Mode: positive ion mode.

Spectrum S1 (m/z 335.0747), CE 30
{75.044, 3} {81.034, 8}[C5H5O+] {85.029, 3} {98.984, 100}[H4O4P+] {99.044, 2} {109.029, 21}[C6H5O2+] {116.995, 3} {127.039, 5}[C6H7O3+]
{145.050, 3} {163.061, 7}[C6H11O5+ (C3H9O6P lost)] {173.021, 37}[C3H10O6P+ (C6H10O5 lost)] {261.038, 34}[C6H14O9P+ (C3H6O2 lost)] {335.075, 21}[precursor]
What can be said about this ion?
Likely formula C9H19O11P ([M+H]+, ion C9H20O11P+). Class: Glycerophospholipids. Confidence 1.00. It comes off at 595 s.
Possible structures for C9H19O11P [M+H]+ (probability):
  Glycerylphosphoinositol, O=P(O)(OCC(O)CO)OC1C(O)C(O)C(O)C(O)C1O (0.39)
  O=P(O)(OCC(O)CO)OC1OC(CO)C(O)C(O)C1O (0.04)
  O=P(O)(OC(CO)CO)OC1C(O)C(O)C(O)C(O)C1O (in silico) (0.03)
  not listed (0.54)

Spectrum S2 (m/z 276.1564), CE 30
{70.065, 9}[C4H8N+] {84.045, 13} {84.081, 100}[C5H10N+ (C6H12N2O5 lost)] {101.108, 11}[C5H13N2+ (C6H9NO5 lost)] {102.055, 9} {129.103, 73}[C6H13N2O+ (C5H9NO4 lost)] {130.087, 32}[C6H12NO2+ (C5H10N2O3 lost)] {147.113, 33}[C6H15N2O2+ (C5H7NO3 lost)]
{157.097, 5} {175.119, 11} {222.125, 7}[C11H16N3O2+ (3 H2O lost)] {240.134, 11}[C11H18N3O3+ (2 H2O lost)] {258.145, 66}[C11H20N3O4+ (H2O lost)] {259.130, 8}
Annotation?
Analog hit: N5-Acetyl-N2-gamma-L-glutamyl-L-ornithine | CC(=O)NCCCC(NC(=O)CCC(N)C(=O)O)C(=O)O | [M+H]+ | delta -27.9949 | -CO. Likely C11H21N3O5, observed as [M+H]+. The formula is firmer than the structure. It comes off at 595 s.

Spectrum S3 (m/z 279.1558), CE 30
{81.034, 11}[C5H5O+ (C6H18N2O5 lost)] {84.081, 100}[C5H10N+ (C6H13NO6 lost)] {98.060, 9}[C5H8NO+ (C6H15NO5 lost)] {128.071, 59}[C6H10NO2+ (C5H13NO4 lost)] {130.087, 79}[C6H12NO2+ (C5H11NO4 lost)] {147.113, 4}[C6H15N2O2+ (C5H8O4 lost)] {149.024, 12} {164.108, 5}[C10H14NO+ (CH9NO5 lost)]
{180.102, 31}[C10H14NO2+ (CH9NO4 lost)] {213.124, 4} {225.124, 45}[C11H17N2O3+ (3 H2O lost)] {243.134, 23}[C11H19N2O4+ (2 H2O lost)] {261.145, 15}[C11H21N2O5+ (H2O lost)] {279.156, 82}[precursor]
Annotation?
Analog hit: fructosyl-lysine | NC(CCCCNCC(=O)C(O)C(O)C(O)CO)C(=O)O | [M+H]+ | delta -30.0106 | -CH2O. Likely C11H22N2O6, observed as [M+H]+. The link is tentative. It comes off at 595 s.

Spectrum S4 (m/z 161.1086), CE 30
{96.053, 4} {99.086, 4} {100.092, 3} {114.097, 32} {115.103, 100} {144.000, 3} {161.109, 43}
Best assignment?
Not annotated. It comes off at 594 s.

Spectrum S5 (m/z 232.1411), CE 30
{60.056, 16} {70.065, 37}[C4H8N+ (C4H10N4O3 lost)] {112.087, 7}[C5H10N3+ (C3H8N2O3 lost)] {142.004, 3} {158.027, 3} {158.093, 3}[C6H12N3O2+ (C2H6N2O lost)] {159.031, 4} {172.109, 9}[C7H14N3O2+ (CH4N2O lost)]
{173.092, 14}[C7H13N2O3+ (CH5N3 lost)] {175.120, 3}[C6H15N4O2+ (C2H3NO lost)] {198.088, 4} {215.093, 6} {215.115, 22}[C8H15N4O3+ (NH3 lost)] {232.141, 100}[precursor]
Annotation?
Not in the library, but it fragments like 2-(2-amino-5-carbamimidamidopentanamido)-3-methylpentanoic acid (CCC(C)C(NC(=O)C(N)CCCN=C(N)N)C(=O)O) offset by -56.0626 = -C4H8. That gives C8H17N5O3 ([M+H]+). Treat the relationship as a lead only. It comes off at 594 s.

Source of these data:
Sample origin: Homo sapiens
MS platform: Thermo Q Exactive Plus Orbitrap
Time: time point 8
Material: jejunum lumen supernatant
Method: HILIC, positive mode
This injection: factor: Time point 8
Study: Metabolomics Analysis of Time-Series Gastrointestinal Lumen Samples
